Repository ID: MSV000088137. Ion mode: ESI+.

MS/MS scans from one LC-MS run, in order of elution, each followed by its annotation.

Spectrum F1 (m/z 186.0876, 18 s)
70.0654 (19, C4H8N+), 84.0445 (4), 84.0808 (5, C5H10N+), 86.0965 (8, C5H12N+ loss of C2N2O3), 115.0503 (16, C4H7N2O2+ loss of C3H5NO), 116.0707 (100, C5H10NO2+ loss of C2H2N2O), 128.0708 (19, C6H10NO2+ loss of CH2N2O), 128.1071 (15), 137.0120 (4), 140.0821 (5, C6H10N3O+ loss of CH2O2), 142.0864 (7), 144.0769 (5, C5H10N3O2+ loss of C2H2O), 165.0067 (9), 186.0876 (44, C7H12N3O3+ precursor)
Which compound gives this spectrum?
Best ion formula, uncertain: C7H12N3O3+. Estimated probability 0.81.

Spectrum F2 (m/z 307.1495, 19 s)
69.0338 (16, C4H5O+), 70.0654 (36, C4H8N+), 72.0810 (38, C4H10N+), 84.0809 (100, C5H10N+), 111.0442 (57, C6H7O2+), 116.0707 (90, C5H10NO2+), 118.0864 (14, C5H12NO2+), 129.0548 (20, C6H9O3+), 130.0865 (48, C6H12NO2+), 159.1128 (59, C7H15N2O2+), 174.0763 (58, C7H12NO4+), 223.1442 (18), 230.1386 (18, C11H20NO4+ loss of CH3NO3), 289.1392 (60, C12H21N2O6+ loss of H2O)
What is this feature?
Best ion formula, uncertain: C12H23N2O7+. Estimated probability 0.55.
Chance of each structure for C12H22N2O7 [M+H]+: 4-amino-4,6-dideoxyglucose-alanopine, CC(NC(C)C(=O)NC1C(C)OC(O)C(O)C1O)C(=O)O 0.20; none of these 0.80

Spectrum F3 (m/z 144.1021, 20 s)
55.0547 (1), 56.0499 (1), 60.0812 (1), 70.0654 (2), 74.0239 (2), 81.0700 (3), 84.0808 (6, C5H10N+ loss of C2H4O2), 84.9597 (1), 86.0965 (15, C5H12N+ loss of C2H2O2), 98.0964 (100, C6H12N+ loss of CH2O2), 99.0997 (7), 100.1120 (4), 128.1071 (4), 144.1021 (38, C7H14NO2+ precursor)
Annotation?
Composition C7H14NO2+; not identified further. Estimated probability 1.00.

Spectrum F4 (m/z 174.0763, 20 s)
70.0654 (5, C4H8N+), 72.0810 (100, C4H10N+), 82.0652 (4, C5H8N+ loss of C2H4O4), 84.0445 (10, C4H6NO+ loss of C3H6O3), 86.0965 (4), 114.0551 (3), 116.0707 (5, C5H10NO2+ loss of C2H2O2), 118.0863 (65, C5H12NO2+ loss of C2O2), 128.0708 (21, C6H10NO2+ loss of CH2O2), 128.1071 (7), 129.1024 (78), 156.0656 (25, C7H10NO3+ loss of H2O), 159.0764 (4), 174.0763 (8, C7H12NO4+ precursor)
What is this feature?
Composition C7H12NO4+; not identified further. Estimated probability 0.99. Possibly an in-source product of F2.

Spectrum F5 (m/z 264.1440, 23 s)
86.0965 (29, C5H12N+), 122.0714 (65), 131.0579 (16), 132.1021 (7, C6H14NO2+), 144.0479 (16), 182.1178 (18, C10H16NO2+ loss of CH6O4), 200.1284 (100, C10H18NO3+ loss of CH2O2 + H2O), 201.1319 (11), 210.1125 (5, C11H16NO3+ loss of 3 H2O), 218.1386 (25, C10H20NO4+ loss of CH2O2), 228.1229 (54, C11H18NO4+ loss of 2 H2O), 229.1264 (8), 246.1335 (64, C11H20NO5+ loss of H2O), 247.1369 (9)
What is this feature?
Likely formula C11H21NO6 ([M+H]+, ion C11H22NO6+). Likely class: Carboxylic acids and derivatives. Estimated probability 0.99.
Chance of each structure for C11H21NO6 [M+H]+: CC(C)CC(NCC(=O)C(O)C(O)CO)C(=O)O 0.19; CC(C)CC(NCC1(O)OCC(O)C1O)C(=O)O (in silico) 0.06; none of these 0.75
